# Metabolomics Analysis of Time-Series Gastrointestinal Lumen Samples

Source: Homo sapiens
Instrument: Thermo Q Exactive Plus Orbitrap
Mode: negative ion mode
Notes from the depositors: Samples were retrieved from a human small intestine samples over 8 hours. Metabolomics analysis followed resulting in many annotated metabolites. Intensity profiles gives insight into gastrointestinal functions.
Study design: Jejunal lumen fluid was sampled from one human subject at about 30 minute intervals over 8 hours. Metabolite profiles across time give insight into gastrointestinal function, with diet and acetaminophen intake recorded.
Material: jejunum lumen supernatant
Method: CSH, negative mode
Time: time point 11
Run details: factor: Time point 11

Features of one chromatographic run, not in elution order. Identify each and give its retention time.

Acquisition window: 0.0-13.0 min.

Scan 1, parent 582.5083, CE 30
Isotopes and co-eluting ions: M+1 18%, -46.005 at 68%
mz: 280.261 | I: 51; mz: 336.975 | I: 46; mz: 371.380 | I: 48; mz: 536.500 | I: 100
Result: Ion formula C35H68NO5-; adduct and structure open. Class: Sphingolipids. tR 5.7 min.
Annotated peaks: 280.261 C18H34NO-; 536.500 C34H66NO3- (CH2O2 lost)

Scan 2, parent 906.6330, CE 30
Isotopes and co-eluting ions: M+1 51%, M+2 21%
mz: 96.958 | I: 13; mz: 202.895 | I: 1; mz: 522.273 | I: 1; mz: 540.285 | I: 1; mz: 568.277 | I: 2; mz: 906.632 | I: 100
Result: Likely formula C48H93NO12S ([M-H]-, ion C48H92NO12S-). tR 5.9 min.
Annotated peaks: 96.958 HO4S-; 568.277 C25H46NO11S-; 906.632 C48H92NO12S- precursor

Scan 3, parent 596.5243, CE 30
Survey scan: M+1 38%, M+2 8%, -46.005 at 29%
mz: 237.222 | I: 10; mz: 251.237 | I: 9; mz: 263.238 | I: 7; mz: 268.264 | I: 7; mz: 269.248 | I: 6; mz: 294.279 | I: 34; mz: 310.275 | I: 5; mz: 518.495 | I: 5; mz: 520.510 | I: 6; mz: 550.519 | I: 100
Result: Lipid Cer 35:1;O2 (C35H69NO3, [M+HCOO]-), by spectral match. tR 6.0 min.
Annotated peaks: 251.237 C17H31O-; 268.264 C17H34NO-; 294.279 C19H36NO-; 550.519 C35H68NO3- (CH2O2 lost)

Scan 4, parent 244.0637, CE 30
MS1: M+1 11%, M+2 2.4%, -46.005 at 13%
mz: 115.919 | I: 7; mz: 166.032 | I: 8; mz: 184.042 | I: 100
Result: Level 4: C10H14NO4S-. tR 12.7 min.
Annotated peaks: 166.032 C8H8NOS- (C2H6O3 lost); 184.042 C8H10NO2S- (C2H4O2 lost)

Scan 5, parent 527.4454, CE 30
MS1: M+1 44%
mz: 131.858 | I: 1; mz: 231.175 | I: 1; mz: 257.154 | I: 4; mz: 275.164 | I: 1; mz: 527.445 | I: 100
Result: Likely formula C35H60O3 ([M-H]-, ion C35H59O3-). tR 7.1 min.
Candidates for C35H60O3 [M-H]-, with the chance of each: 45% CCCCCCCCCCCCCCCCCCOC(=O)C=Cc1cc(C(C)(C)C)c(O)c(C(C)(C)C)c1; 8% CCCCCCCCCCCCCCCCCCOC(=O)C=Cc1cc(C(C)(C)C)cc(C(C)(C)C)c1O; 4% octadecyl 2-(3,5-ditert-butyl-2-hydroxyphenyl)prop-2-enoate, C=C(C(=O)OCCCCCCCCCCCCCCCCCC)c1cc(C(C)(C)C)cc(C(C)(C)C)c1O; 43% not listed
Annotated peaks: 231.175 C16H23O-; 257.154 C17H21O2-; 275.164 C17H23O3-; 527.445 C35H59O3- precursor

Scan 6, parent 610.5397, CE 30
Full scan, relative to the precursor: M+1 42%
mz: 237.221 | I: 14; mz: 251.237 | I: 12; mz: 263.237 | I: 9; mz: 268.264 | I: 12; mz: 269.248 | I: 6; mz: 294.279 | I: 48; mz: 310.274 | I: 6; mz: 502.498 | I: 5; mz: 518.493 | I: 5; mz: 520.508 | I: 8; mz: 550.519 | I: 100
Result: [M+CH3COO]- of Cer 35:1;O2, C35H69NO3; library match, given at the level the spectrum supports. tR 6.0 min.
Annotated peaks: 237.221 C16H29O-; 251.237 C17H31O-; 263.237 C18H31O-; 294.279 C19H36NO-; 550.519 C35H68NO3- (C2H4O2 lost)

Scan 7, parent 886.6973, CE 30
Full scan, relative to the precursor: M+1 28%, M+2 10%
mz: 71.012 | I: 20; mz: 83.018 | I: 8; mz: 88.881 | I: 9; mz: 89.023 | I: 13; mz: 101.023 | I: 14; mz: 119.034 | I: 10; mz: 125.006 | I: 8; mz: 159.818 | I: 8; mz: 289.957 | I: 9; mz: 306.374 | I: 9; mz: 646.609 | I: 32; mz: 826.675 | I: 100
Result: [M+CH3COO]- of HexCer 42:1;O3, C48H93NO9. tR 7.5 min.
Annotated peaks: 71.012 C3H3O2-; 89.023 C3H5O3-; 101.023 C4H5O3-; 119.034 C4H7O4-; 646.609 C42H80NO3-; 826.675 C48H92NO9- (C2H4O2 lost)
